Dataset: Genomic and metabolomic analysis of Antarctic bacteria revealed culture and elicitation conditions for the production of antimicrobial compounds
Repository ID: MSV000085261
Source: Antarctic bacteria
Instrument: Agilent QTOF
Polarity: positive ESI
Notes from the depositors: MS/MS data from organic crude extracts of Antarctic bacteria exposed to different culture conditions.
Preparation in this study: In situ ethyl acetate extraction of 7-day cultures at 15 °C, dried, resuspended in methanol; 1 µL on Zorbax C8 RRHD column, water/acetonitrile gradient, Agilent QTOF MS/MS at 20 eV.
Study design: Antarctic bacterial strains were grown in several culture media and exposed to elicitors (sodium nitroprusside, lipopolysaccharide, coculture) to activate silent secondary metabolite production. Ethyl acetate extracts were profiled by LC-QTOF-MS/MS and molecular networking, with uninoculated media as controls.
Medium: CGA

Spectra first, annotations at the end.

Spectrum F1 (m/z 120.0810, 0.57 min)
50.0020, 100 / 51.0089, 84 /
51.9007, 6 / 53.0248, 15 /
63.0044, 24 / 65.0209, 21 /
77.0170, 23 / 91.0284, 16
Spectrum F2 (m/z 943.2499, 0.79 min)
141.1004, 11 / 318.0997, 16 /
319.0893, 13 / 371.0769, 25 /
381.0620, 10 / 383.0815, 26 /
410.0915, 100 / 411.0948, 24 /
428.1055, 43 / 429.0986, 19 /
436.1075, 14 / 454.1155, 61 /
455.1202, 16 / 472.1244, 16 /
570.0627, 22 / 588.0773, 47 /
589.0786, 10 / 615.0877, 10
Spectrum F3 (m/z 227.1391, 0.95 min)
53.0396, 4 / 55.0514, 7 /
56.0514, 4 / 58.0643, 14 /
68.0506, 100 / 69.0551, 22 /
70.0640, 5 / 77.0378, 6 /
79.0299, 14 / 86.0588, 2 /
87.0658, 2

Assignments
F1 (120.0810): Ion formula C8H10N+; adduct and structure open.
Annotated peaks: 50.0020 = C3N+
F2 (943.2499): Not annotated.
F3 (227.1391): Likely formula C11H18N2O3 ([M+H]+, ion C11H19N2O3+).
Annotated peaks: 79.0299 = C4H3N2+; 77.0378 = C6H5+; 70.0640 = C4H8N+; 68.0506 = C4H6N+; 58.0643 = C3H8N+
Candidates for C11H18N2O3 [M+H]+, with the chance of each: cyclo(L-Leu-L-4-Hyp), CC(C)CC1NC(=O)C2CC(O)CN2C1=O (0.08); CC(C)CC1NC(=O)C2C(O)CCN2C1=O (0.03); something else (0.89)
